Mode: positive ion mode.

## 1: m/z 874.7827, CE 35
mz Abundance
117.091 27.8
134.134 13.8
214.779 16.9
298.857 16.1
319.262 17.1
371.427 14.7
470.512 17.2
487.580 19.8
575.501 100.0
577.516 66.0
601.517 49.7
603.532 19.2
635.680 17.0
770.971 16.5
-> C55H104NO6+; most likely C55H100O6 as [M+NH4]+. No structure assigned. Retention time: 102 s.
Fragment ions: 117.091: C6H13O2+; 319.262: C21H35O2+; 575.501: C37H67O4+; 577.516: C37H69O4+; 601.517: C39H69O4+; 603.532: C39H71O4+

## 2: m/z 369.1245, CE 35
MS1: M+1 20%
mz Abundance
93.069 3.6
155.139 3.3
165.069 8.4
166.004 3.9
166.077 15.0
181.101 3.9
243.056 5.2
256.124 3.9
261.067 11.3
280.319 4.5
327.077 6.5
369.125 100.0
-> C21H22O4P+; most likely C21H21O4P as [M+H]+. No structure assigned. Retention time: 102 s.
Fragment ions: 93.069: C7H9+; 165.069: C13H9+; 166.077: C13H10+•; 181.101: C14H13+; 256.124: C20H16+•; 261.067: C14H14O3P+; 327.077: C18H16O4P+ (C3H6 lost); 369.125: precursor
Ranked candidates for C21H21O4P [M+H]+: Tri-o-tolyl phosphate, Cc1ccccc1OP(=O)(Oc1ccccc1C)Oc1ccccc1C 30%; Tris(4-methylphenyl) phosphate, Cc1ccc(OP(=O)(Oc2ccc(C)cc2)Oc2ccc(C)cc2)cc1 30%; Tri-m-Tolyl Phosphate, Cc1cccc(OP(=O)(Oc2cccc(C)c2)Oc2cccc(C)c2)c1 10%; other 30%

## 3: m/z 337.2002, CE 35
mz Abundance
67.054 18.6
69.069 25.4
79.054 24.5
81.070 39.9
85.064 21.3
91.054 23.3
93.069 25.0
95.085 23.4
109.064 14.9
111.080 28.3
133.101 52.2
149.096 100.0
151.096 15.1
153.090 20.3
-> C19H29O5+; most likely C19H28O5 as [M+H]+. No structure assigned. Retention time: 103 s.
Fragment ions: 67.054: C5H7+; 69.069: C5H9+; 79.054: C6H7+; 81.070: C6H9+; 85.064: C5H9O+; 91.054: C7H7+; 93.069: C7H9+; 95.085: C7H11+; 109.064: C7H9O+; 111.080: C7H11O+; 133.101: C10H13+; 149.096: C10H13O+; 151.096: C6H15O4+; 153.090: C9H13O2+
Ranked candidates for C19H28O5 [M+H]+: COC(=O)CC1CCC2(CC1)OOC1(O2)C2CC3CC(C2)CC1C3 11%; other 89%

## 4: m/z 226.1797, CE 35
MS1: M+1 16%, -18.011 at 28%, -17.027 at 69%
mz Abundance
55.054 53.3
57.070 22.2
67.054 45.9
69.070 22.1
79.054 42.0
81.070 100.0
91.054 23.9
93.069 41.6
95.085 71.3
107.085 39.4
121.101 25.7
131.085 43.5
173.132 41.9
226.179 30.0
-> Composition C13H24NO2+; not identified further. Retention time: 104 s.
Fragment ions: 55.054: C4H7+; 57.070: C4H9+; 67.054: C5H7+; 69.070: C5H9+; 79.054: C6H7+; 81.070: C6H9+; 91.054: C7H7+; 93.069: C7H9+; 95.085: C7H11+; 107.085: C8H11+; 121.101: C9H13+; 131.085: C10H11+ (C3H13NO2 lost); 173.132: C13H17+ (2 H2O + NH3 lost); 226.179: precursor

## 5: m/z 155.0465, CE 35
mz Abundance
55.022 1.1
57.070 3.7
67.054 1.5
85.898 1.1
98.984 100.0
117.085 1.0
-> Composition C4H12O4P+; not identified further. Retention time: 104 s.
Fragment ions: 98.984: H4O4P+ (C4H8 lost)
Ranked candidates for C4H11O4P [M+H]+: butyl dihydrogen phosphate, CCCCOP(=O)(O)O 8%; Diethyl hydrogen phosphate, CCOP(=O)(O)OCC 5%; 2-methylpropyl dihydrogen phosphate, CC(C)COP(=O)(O)O 5%; butan-2-yl dihydrogen phosphate, CCC(C)OP(=O)(O)O 3%; other 79%

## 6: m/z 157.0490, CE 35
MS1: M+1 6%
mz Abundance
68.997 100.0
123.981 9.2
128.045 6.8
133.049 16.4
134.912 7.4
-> Composition C7H9O4+; not identified further. Retention time: 107 s.
Fragment ions: 68.997: C3HO2+ (C4H8O2 lost)

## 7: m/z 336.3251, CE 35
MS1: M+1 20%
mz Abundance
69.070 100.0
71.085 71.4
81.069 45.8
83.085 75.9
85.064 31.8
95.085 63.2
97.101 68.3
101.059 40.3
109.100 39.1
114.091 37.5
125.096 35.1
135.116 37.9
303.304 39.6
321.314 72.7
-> Composition C22H42NO+; not identified further. Retention time: 108 s.
Fragment ions: 69.070: C5H9+; 71.085: C5H11+; 81.069: C6H9+; 83.085: C6H11+; 85.064: C5H9O+; 95.085: C7H11+; 97.101: C7H13+; 109.100: C8H13+; 114.091: C6H12NO+; 125.096: C8H13O+; 135.116: C10H15+

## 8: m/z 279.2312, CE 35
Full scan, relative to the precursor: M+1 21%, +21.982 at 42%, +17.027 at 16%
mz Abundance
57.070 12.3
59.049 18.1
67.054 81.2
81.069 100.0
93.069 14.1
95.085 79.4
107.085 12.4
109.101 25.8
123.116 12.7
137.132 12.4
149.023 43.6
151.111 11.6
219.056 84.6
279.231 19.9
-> Composition C18H31O2+; not identified further. Retention time: 108 s.
Fragment ions: 57.070: C4H9+; 59.049: C3H7O+; 67.054: C5H7+; 81.069: C6H9+; 93.069: C7H9+; 95.085: C7H11+; 107.085: C8H11+; 109.101: C8H13+; 123.116: C9H15+; 137.132: C10H17+; 151.111: C10H15O+; 279.231: precursor

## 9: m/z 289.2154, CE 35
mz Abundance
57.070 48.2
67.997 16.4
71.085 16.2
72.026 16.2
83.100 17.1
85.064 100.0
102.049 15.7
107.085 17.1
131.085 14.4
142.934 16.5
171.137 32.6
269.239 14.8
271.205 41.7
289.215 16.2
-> Composition C19H29O2+; not identified further. Retention time: 110 s.
Fragment ions: 57.070: C4H9+; 71.085: C5H11+; 85.064: C5H9O+; 107.085: C8H11+; 131.085: C10H11+; 171.137: C10H19O2+; 271.205: C19H27O+ (H2O lost); 289.215: precursor

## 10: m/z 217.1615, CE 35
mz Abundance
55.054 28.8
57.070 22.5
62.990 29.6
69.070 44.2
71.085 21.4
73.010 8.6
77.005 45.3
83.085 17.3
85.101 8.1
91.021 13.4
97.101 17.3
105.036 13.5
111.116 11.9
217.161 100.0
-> C12H25OS+; most likely C12H24OS as [M+H]+. No structure assigned. Retention time: 111 s.
Fragment ions: 55.054: C4H7+; 57.070: C4H9+; 62.990: CH3OS+; 69.070: C5H9+; 71.085: C5H11+; 73.010: C3H5S+; 77.005: C2H5OS+; 83.085: C6H11+; 85.101: C6H13+; 91.021: C3H7OS+; 97.101: C7H13+; 105.036: C4H9OS+; 111.116: C8H15+; 217.161: precursor
Ranked candidates for C12H24OS [M+H]+: CCCCCCCCCCCC=S=O (in silico) 10%; other 90%

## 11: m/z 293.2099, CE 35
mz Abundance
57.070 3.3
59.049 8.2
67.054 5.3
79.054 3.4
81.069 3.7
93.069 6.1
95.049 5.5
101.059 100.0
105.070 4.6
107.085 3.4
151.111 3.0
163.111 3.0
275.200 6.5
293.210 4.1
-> Composition C18H29O3+; not identified further. Retention time: 111 s.
Fragment ions: 59.049: C3H7O+; 67.054: C5H7+; 93.069: C7H9+; 95.049: C6H7O+; 101.059: C5H9O2+; 105.070: C8H9+; 275.200: C18H27O2+ (H2O lost); 293.210: precursor

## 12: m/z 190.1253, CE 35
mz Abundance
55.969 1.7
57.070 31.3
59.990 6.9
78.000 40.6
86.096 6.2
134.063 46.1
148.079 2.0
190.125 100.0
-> C9H20NOS+; most likely C9H19NOS as [M+H]+. No structure assigned. Retention time: 112 s.
Fragment ions: 57.070: C4H9+; 59.990: CH2NS+; 78.000: CH4NOS+; 86.096: C5H12N+; 134.063: C5H12NOS+ (C4H8 lost); 148.079: C6H14NOS+ (C3H6 lost); 190.125: precursor

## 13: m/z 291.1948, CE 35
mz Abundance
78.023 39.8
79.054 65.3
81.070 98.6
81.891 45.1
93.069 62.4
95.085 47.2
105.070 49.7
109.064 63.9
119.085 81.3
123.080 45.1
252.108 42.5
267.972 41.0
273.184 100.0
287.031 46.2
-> Composition C18H27O3+; not identified further. Retention time: 114 s.
Fragment ions: 79.054: C6H7+; 81.070: C6H9+; 93.069: C7H9+; 95.085: C7H11+; 105.070: C8H9+; 109.064: C7H9O+; 119.085: C9H11+; 123.080: C8H11O+; 273.184: C18H25O2+ (H2O lost)

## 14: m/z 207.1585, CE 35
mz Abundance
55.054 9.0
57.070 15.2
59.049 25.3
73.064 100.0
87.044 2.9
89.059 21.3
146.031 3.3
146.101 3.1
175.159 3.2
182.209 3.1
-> C10H23O4+; most likely C10H22O4 as [M+H]+. No structure assigned. Class: Organooxygen compounds. Retention time: 115 s.
Fragment ions: 55.054: C4H7+; 57.070: C4H9+; 59.049: C3H7O+; 73.064: C4H9O+; 89.059: C4H9O2+
Ranked candidates for C10H22O4 [M+H]+: COCC(C)OCC(C)OCC(C)O 23%; 3-[3-(3-methoxypropoxy)propoxy]propan-1-ol, COCCCOCCCOCCCO 5%; 1-[1-(2-methoxypropoxy)propan-2-yloxy]propan-2-ol, COC(C)COCC(C)OCC(C)O 3%; other 69%

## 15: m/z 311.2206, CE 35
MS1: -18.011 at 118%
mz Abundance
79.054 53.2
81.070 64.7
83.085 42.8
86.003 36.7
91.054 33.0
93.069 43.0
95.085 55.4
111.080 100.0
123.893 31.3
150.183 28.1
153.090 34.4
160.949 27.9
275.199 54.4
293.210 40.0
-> Composition C18H31O4+; not identified further. Retention time: 119 s.
Fragment ions: 79.054: C6H7+; 81.070: C6H9+; 83.085: C6H11+; 91.054: C7H7+; 93.069: C7H9+; 95.085: C7H11+; 111.080: C7H11O+; 153.090: C9H13O2+; 275.199: C18H27O2+ (2 H2O lost); 293.210: C18H29O3+ (H2O lost)

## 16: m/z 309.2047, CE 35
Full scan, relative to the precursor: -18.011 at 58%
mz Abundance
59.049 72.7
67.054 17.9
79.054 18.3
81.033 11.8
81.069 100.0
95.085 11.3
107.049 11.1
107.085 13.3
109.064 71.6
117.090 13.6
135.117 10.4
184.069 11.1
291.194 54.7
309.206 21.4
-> Composition C18H29O4+; not identified further. Retention time: 122 s.
Fragment ions: 59.049: C3H7O+; 67.054: C5H7+; 79.054: C6H7+; 81.033: C5H5O+; 81.069: C6H9+; 95.085: C7H11+; 107.049: C7H7O+; 107.085: C8H11+; 109.064: C7H9O+; 117.090: C6H13O2+; 135.117: C10H15+; 291.194: C18H27O3+ (H2O lost); 309.206: precursor

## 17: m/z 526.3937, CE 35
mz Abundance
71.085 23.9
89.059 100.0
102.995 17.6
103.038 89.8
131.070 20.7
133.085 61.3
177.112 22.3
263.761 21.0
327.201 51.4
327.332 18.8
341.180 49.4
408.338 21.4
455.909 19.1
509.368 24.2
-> C26H56NO9+; most likely C26H52O9 as [M+NH4]+. No structure assigned. Retention time: 126 s.
Fragment ions: 71.085: C5H11+; 89.059: C4H9O2+; 103.038: C4H7O3+; 131.070: C6H11O3+; 133.085: C6H13O3+; 177.112: C8H17O4+; 341.180: C14H29O9+

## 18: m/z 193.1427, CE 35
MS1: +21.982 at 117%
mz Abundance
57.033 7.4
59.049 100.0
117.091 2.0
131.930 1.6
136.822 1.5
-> C9H21O4+; most likely C9H20O4 as [M+H]+. No structure assigned. Retention time: 128 s.
Fragment ions: 57.033: C3H5O+; 59.049: C3H7O+
Ranked candidates for C9H20O4 [M+H]+: 2-[2-(2-hydroxypropoxy)propoxy]propan-1-ol, CC(O)COC(C)COC(C)CO 21%; 3-[3-(3-hydroxypropoxy)propoxy]propan-1-ol, OCCCOCCCOCCCO 13%; 1-[2-(2-hydroxypropoxy)propoxy]propan-2-ol, CC(O)COCC(C)OCC(C)O 5%; other 61%

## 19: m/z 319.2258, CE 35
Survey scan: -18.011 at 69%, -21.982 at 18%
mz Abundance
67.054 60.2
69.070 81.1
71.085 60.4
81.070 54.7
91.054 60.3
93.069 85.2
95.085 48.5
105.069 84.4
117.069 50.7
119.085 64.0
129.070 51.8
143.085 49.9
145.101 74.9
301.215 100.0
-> Composition C20H31O3+; not identified further. Retention time: 129 s.
Fragment ions: 67.054: C5H7+; 69.070: C5H9+; 71.085: C5H11+; 81.070: C6H9+; 91.054: C7H7+; 93.069: C7H9+; 95.085: C7H11+; 105.069: C8H9+; 117.069: C9H9+; 119.085: C9H11+; 129.070: C10H9+; 143.085: C11H11+; 145.101: C11H13+; 301.215: C20H29O2+ (H2O lost)

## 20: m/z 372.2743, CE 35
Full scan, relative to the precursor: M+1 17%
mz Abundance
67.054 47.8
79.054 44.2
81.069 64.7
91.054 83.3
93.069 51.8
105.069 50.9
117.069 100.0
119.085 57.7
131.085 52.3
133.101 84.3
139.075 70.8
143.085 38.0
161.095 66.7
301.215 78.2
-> C20H38NO5+; most likely C20H34O5 as [M+NH4]+. No structure assigned. Class: Fatty Acyls. Retention time: 130 s.
Fragment ions: 67.054: C5H7+; 79.054: C6H7+; 81.069: C6H9+; 91.054: C7H7+; 93.069: C7H9+; 105.069: C8H9+; 117.069: C9H9+; 119.085: C9H11+; 131.085: C10H11+; 133.101: C10H13+; 139.075: C8H11O2+; 143.085: C11H11+; 161.095: C11H13O+; 301.215: C20H29O2+ (H9NO3 lost)
Ranked candidates for C20H34O5 [M+NH4]+: 13,14-dihydro-15-keto-PGF2alpha (LMFA03010027), CCCCCC(=O)CCC1C(O)CC(O)C1CC=CCCCC(=O)O 35%; other 65%

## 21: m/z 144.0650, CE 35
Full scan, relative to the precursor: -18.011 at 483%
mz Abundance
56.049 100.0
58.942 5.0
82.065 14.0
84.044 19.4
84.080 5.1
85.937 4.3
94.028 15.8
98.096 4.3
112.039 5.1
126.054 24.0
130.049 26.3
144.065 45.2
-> Composition C6H10NO3+; not identified further. Retention time: 137 s.
Fragment ions: 56.049: C3H6N+ (C3H4O3 lost); 82.065: C5H8N+ (CH2O3 lost); 84.044: C4H6NO+ (C2H4O2 lost); 94.028: C5H4NO+ (CH6O2 lost); 112.039: C5H6NO2+ (CH4O lost); 126.054: C6H8NO2+ (H2O lost); 130.049: C5H8NO3+ (CH2 lost); 144.065: precursor

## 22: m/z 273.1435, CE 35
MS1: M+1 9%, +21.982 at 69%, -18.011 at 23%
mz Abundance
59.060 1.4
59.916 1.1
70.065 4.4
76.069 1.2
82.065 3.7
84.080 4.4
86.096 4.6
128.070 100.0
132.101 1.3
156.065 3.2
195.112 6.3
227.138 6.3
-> C12H21N2O5+; most likely C12H20N2O5 as [M+H]+. No structure assigned. Retention time: 144 s.
Fragment ions: 70.065: C4H8N+; 84.080: C5H10N+; 86.096: C5H12N+; 128.070: C6H10NO2+; 195.112: C10H15N2O2+ (C2H6O3 lost); 227.138: C11H19N2O3+ (CH2O2 lost)
Ranked candidates for C12H20N2O5 [M+H]+: COC(=O)N1CCCC1C(=O)NC(C(=O)O)C(C)C (in silico) 22%; other 78%

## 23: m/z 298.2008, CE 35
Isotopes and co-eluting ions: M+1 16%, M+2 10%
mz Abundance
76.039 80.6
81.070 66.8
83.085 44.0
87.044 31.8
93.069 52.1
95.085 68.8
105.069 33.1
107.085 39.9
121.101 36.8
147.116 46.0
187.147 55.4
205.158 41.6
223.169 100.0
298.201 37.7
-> Composition C16H28NO4+; not identified further. Retention time: 154 s.
Fragment ions: 76.039: C2H6NO2+; 81.070: C6H9+; 83.085: C6H11+; 87.044: C4H7O2+; 93.069: C7H9+; 95.085: C7H11+; 105.069: C8H9+; 107.085: C8H11+; 121.101: C9H13+; 147.116: C11H15+; 187.147: C14H19+; 205.158: C14H21O+ (C2H7NO3 lost); 223.169: C14H23O2+ (C2H5NO2 lost); 298.201: precursor

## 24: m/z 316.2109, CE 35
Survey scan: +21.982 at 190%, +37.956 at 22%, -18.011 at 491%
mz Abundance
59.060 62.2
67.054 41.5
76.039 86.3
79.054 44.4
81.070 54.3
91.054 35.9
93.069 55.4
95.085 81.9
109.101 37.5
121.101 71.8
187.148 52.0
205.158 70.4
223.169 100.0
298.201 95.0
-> C16H30NO5+; most likely C16H29NO5 as [M+H]+. No structure assigned. Class: Carboxylic acids and derivatives. Retention time: 155 s.
Fragment ions: 67.054: C5H7+; 76.039: C2H6NO2+; 79.054: C6H7+; 81.070: C6H9+; 91.054: C7H7+; 93.069: C7H9+; 95.085: C7H11+; 109.101: C8H13+; 121.101: C9H13+; 187.148: C14H19+; 205.158: C14H21O+; 223.169: C14H23O2+ (C2H7NO3 lost); 298.201: C16H28NO4+ (H2O lost)
Ranked candidates for C16H29NO5 [M+H]+: 14-(carboxymethylamino)-14-oxotetradecanoic acid, O=C(O)CCCCCCCCCCCCC(=O)NCC(=O)O (in silico) 11%; other 89%

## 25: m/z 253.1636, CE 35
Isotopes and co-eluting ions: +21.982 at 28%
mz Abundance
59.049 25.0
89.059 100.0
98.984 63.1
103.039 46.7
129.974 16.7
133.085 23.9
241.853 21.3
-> C11H25O6+; most likely C11H24O6 as [M+H]+. No structure assigned. Class: Organooxygen compounds. Retention time: 155 s.
Fragment ions: 59.049: C3H7O+; 89.059: C4H9O2+; 103.039: C4H7O3+; 133.085: C6H13O3+
Ranked candidates for C11H24O6 [M+H]+: 2,5,8,11,14-Pentaoxahexadecan-16-ol, COCCOCCOCCOCCOCCO 9%; COCCOCCOCOCCOCCOC 3%; other 88%

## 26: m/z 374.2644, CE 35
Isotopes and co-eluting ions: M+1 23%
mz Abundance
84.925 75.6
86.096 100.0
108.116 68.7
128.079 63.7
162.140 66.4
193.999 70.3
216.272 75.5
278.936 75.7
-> Unknown. Retention time: 156 s.

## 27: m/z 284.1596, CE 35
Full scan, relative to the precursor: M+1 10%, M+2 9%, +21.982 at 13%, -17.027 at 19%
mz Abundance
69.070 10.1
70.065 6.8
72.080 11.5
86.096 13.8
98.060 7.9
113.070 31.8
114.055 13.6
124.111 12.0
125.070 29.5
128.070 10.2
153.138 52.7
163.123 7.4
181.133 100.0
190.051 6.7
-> Ion formula probably C13H22N3O4+. This ion alone may not settle the call. Retention time: 156 s.
Fragment ions: 69.070: C5H9+; 70.065: C4H8N+; 72.080: C4H10N+; 86.096: C5H12N+; 98.060: C5H8NO+; 113.070: C5H9N2O+; 114.055: C5H8NO2+; 124.111: C8H14N+; 125.070: C6H9N2O+; 128.070: C6H10NO2+; 153.138: C9H17N2+; 163.123: C10H15N2+; 181.133: C10H17N2O+

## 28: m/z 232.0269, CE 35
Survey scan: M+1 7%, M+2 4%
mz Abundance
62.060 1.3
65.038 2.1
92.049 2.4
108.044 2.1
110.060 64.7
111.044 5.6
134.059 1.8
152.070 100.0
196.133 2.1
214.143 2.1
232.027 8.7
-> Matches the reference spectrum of Paracetamol sulfate. Formula C8H9NO5S, ion [M+H]+, structure CC(=O)Nc1ccc(OS(=O)(=O)O)cc1. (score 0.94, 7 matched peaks). Retention time: 157 s.
Fragment ions: 65.038: C5H5+; 92.049: C6H6N+; 108.044: C6H6NO+; 110.060: C6H8NO+; 111.044: C6H7O2+; 134.059: C8H8NO+ (H2O4S lost); 152.070: C8H10NO2+ (SO3 lost); 232.027: precursor

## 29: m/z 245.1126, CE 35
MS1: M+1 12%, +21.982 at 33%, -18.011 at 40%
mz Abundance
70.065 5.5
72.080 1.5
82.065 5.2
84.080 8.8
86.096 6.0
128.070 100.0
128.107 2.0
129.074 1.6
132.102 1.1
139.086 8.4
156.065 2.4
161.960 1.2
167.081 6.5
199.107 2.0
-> C10H17N2O5+; most likely C10H16N2O5 as [M+H]+. No structure assigned. Retention time: 157 s.
Fragment ions: 70.065: C4H8N+; 82.065: C5H8N+; 84.080: C5H10N+; 86.096: C5H12N+; 128.070: C6H10NO2+; 139.086: C7H11N2O+; 167.081: C8H11N2O2+ (C2H6O3 lost)

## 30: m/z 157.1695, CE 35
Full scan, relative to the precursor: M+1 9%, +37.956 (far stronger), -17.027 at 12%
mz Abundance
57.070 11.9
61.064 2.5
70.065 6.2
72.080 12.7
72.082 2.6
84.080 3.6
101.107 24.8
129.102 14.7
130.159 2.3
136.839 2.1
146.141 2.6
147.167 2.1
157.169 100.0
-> C9H21N2+; most likely C9H20N2 as [M+H]+. No structure assigned. Retention time: 159 s.
Fragment ions: 57.070: C4H9+; 70.065: C4H8N+ (C5H13N lost); 72.080: C4H10N+ (C5H11N lost); 84.080: C5H10N+ (C4H11N lost); 101.107: C5H13N2+ (C4H8 lost); 130.159: C8H20N+ (HCN lost); 157.169: precursor

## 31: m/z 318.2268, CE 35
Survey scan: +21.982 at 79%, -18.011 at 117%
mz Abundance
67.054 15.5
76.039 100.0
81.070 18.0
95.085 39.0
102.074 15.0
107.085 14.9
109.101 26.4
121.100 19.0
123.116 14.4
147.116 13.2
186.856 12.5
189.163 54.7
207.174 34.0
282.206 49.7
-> C16H32NO5+; most likely C16H31NO5 as [M+H]+. No structure assigned. Retention time: 162 s.
Fragment ions: 67.054: C5H7+; 76.039: C2H6NO2+; 81.070: C6H9+; 95.085: C7H11+; 107.085: C8H11+; 109.101: C8H13+; 121.100: C9H13+; 123.116: C9H15+; 147.116: C11H15+; 189.163: C14H21+; 207.174: C14H23O+; 282.206: C16H28NO3+ (2 H2O lost)

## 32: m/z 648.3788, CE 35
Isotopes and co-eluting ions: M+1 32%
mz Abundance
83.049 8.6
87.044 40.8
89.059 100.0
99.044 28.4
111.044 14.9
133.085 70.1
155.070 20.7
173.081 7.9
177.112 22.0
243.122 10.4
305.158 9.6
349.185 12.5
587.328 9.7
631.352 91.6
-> C28H58NO15+; most likely C28H54O15 as [M+NH4]+. No structure assigned. Retention time: 162 s.
Fragment ions: 83.049: C5H7O+; 87.044: C4H7O2+; 89.059: C4H9O2+; 99.044: C5H7O2+; 111.044: C6H7O2+; 133.085: C6H13O3+; 155.070: C8H11O3+; 173.081: C8H13O4+; 177.112: C8H17O4+; 243.122: C12H19O5+; 305.158: C14H25O7+; 349.185: C16H29O8+; 631.352: C28H55O15+ (NH3 lost)
Ranked candidates for C28H54O15 [M+NH4]+: OCCOCCOCCOCCOCCOCCOC1COC2C(OCCOCCOCCOCCOCCO)COC12 (in silico) 14%; other 86%

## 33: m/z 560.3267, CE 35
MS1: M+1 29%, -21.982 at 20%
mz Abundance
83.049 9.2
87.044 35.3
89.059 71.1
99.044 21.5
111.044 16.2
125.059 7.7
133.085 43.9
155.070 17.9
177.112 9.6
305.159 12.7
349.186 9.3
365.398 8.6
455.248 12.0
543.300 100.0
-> C24H50NO13+; most likely C24H46O13 as [M+NH4]+. No structure assigned. Retention time: 162 s.
Fragment ions: 83.049: C5H7O+; 87.044: C4H7O2+; 89.059: C4H9O2+; 99.044: C5H7O2+; 111.044: C6H7O2+; 125.059: C7H9O2+; 133.085: C6H13O3+; 155.070: C8H11O3+; 177.112: C8H17O4+; 305.159: C14H25O7+; 455.248: C20H39O11+; 543.300: C24H47O13+ (NH3 lost)

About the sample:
Source: Homo sapiens
Acquired on: Obitrap ID-X Tribrid
This injection: material: tibial bone; clinical group: deceased body donor; method: HILIC, positive ESI, metabolomics; time: 2-10 days (fresh, pre-placement); decomposition stage: Fresh
Study: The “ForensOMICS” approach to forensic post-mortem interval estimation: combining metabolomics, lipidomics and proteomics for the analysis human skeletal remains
